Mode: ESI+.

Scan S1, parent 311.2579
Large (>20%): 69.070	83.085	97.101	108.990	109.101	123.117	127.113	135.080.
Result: Ion formula C19H35O3+; adduct and structure open. Retention time: 1.6 min. CE 30.
Peaks:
- m/z 135.080 C9H11O+ (C10H24O2 lost)
- m/z 123.117 C9H15+ (C10H20O3 lost)
- m/z 109.101 C8H13+
- m/z 97.101 C7H13+
- m/z 83.085 C6H11+
- m/z 69.070 C5H9+
Chance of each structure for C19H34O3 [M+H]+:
- CCC(C)CC(C)CC(C)CC(C)C1=C(C)C(=O)C(C)(O)O1 0.28
- other 0.72

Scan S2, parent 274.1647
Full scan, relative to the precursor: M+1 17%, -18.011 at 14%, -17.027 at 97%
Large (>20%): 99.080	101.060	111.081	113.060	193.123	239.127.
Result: Likely formula C13H20O5 ([M+NH4]+, ion C13H24NO5+). Retention time: 1.6 min. CE 30.
Peaks:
- m/z 239.127 C13H19O4+ (H2O + NH3 lost)
- m/z 193.123 C12H17O2+ (CH7NO3 lost)
- m/z 113.060 C6H9O2+ (C7H15NO3 lost)
- m/z 111.081 C7H11O+ (C6H13NO4 lost)
- m/z 101.060 C5H9O2+ (C8H15NO3 lost)
- m/z 99.080 C6H11O+ (C7H13NO4 lost)

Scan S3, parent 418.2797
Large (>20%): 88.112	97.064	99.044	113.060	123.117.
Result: Ion formula C21H40NO7+; adduct and structure open. Retention time: 1.6 min. CE 30.
Peaks:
- m/z 123.117 C9H15+
- m/z 113.060 C6H9O2+
- m/z 99.044 C5H7O2+
- m/z 97.064 C6H9O+
- m/z 88.112 C5H14N+

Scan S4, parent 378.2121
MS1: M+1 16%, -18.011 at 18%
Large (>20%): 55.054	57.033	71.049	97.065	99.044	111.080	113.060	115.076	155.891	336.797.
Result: Likely formula C17H28O8 ([M+NH4]+, ion C17H32NO8+). Retention time: 1.6 min. CE 30.
Peaks:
- m/z 115.076 C6H11O2+
- m/z 113.060 C6H9O2+
- m/z 111.080 C7H11O+
- m/z 99.044 C5H7O2+
- m/z 97.065 C6H9O+
- m/z 71.049 C4H7O+
- m/z 57.033 C3H5O+
- m/z 55.054 C4H7+
Chance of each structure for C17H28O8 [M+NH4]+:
- C(OCC(COCC1CO1)(COCC1CO1)COCC1CO1)C1CO1 0.28
- CCC(=O)OCC(COC(=O)CC)(COC(=O)CC)COC(=O)CC 0.05
- other 0.67

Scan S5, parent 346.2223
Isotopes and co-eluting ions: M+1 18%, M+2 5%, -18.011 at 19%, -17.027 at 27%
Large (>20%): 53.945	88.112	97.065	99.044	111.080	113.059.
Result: Tentative composition C17H32NO6+. Retention time: 1.6 min. CE 30.
Peaks:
- m/z 113.059 C6H9O2+
- m/z 111.080 C7H11O+
- m/z 99.044 C5H7O2+
- m/z 97.065 C6H9O+
- m/z 88.112 C5H14N+

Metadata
Mass spectrometer: Thermo Orbitrap ID-X Tribrid
Run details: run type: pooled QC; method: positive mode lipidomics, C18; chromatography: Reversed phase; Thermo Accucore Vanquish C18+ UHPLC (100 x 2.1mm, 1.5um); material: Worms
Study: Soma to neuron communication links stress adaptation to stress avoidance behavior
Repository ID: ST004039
